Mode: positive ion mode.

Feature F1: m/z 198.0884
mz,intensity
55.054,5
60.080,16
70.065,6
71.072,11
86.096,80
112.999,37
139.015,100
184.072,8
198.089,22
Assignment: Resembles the [M+H]+ spectrum of Phosphocholine (C[N+](C)(C)CCOP(=O)([O-])O, m/z 184.0733); the precursor differs by +CH2. Formula C6H16NO4P, [M+H]+. Reads as one more CH2 (methylated form or homolog). The formula is firmer than the structure. RT = 790 s.
Peaks:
  m/z 198.089 C6H17NO4P+ precursor
  m/z 139.015 C3H8O4P+ loss of C3H9N
  m/z 112.999 CH6O4P+ loss of C5H11N
  m/z 86.096 C5H12N+
  m/z 70.065 C4H8N+
  m/z 60.080 C3H10N+

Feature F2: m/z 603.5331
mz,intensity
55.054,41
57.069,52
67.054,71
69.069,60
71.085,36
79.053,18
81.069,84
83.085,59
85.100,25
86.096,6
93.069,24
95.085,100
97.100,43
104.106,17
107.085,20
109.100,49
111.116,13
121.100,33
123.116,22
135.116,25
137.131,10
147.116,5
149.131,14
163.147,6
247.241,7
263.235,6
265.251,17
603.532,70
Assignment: Likely formula C39H72O5 ([M+H-H2O]+, ion C39H71O4+). Class: Glycerolipids. Estimated probability 0.95. RT = 791 s.
Peaks:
  m/z 603.532 C39H71O4+ precursor
  m/z 265.251 C18H33O+
  m/z 263.235 C18H31O+
  m/z 247.241 C18H31+
  m/z 163.147 C12H19+
  m/z 149.131 C11H17+
  m/z 147.116 C11H15+
  m/z 137.131 C10H17+
  m/z 135.116 C10H15+
  m/z 123.116 C9H15+
  m/z 121.100 C9H13+
  m/z 111.116 C8H15+
  m/z 109.100 C8H13+
  m/z 107.085 C8H11+
  m/z 97.100 C7H13+
  m/z 95.085 C7H11+
  m/z 93.069 C7H9+
  m/z 85.100 C6H13+
  m/z 83.085 C6H11+
  m/z 81.069 C6H9+
  m/z 79.053 C6H7+
  m/z 71.085 C5H11+
  m/z 69.069 C5H9+
  m/z 67.054 C5H7+
  m/z 57.069 C4H9+
  m/z 55.054 C4H7+

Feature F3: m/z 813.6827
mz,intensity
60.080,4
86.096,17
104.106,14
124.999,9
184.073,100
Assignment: sphingomyelin; SM 42:2;O2; C47H93N2O6P; [M+H]+. RT = 792 s.
Peaks:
  m/z 184.073 C5H15NO4P+
  m/z 124.999 C2H6O4P+
  m/z 104.106 C5H14NO+
  m/z 86.096 C5H12N+
  m/z 60.080 C3H10N+

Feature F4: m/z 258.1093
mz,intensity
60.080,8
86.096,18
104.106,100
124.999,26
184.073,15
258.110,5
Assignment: Glycero-3-phosphocholine, C8H20NO6P, [M+H]+, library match (level 2). SMILES C[N+](C)(C)CCOP(=O)([O-])OCC(O)CO. Compound class: Glycerophospholipids. RT = 795 s.
Peaks:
  m/z 258.110 C8H21NO6P+ precursor
  m/z 184.073 C5H15NO4P+ loss of C3H6O2
  m/z 124.999 C2H6O4P+
  m/z 104.106 C5H14NO+
  m/z 86.096 C5H12N+
  m/z 60.080 C3H10N+

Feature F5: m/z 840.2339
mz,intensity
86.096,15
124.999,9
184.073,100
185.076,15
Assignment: Unknown. RT = 796 s

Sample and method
Source: Homo sapiens
MS platform: Orbitrap Fusion Lumos
Sample: extract: cold ethanol protein precipitation; method: C18 HSS T3, positive mode; group: suite 1 material C; material: plasma (NIST RM 8231 suite)
Project: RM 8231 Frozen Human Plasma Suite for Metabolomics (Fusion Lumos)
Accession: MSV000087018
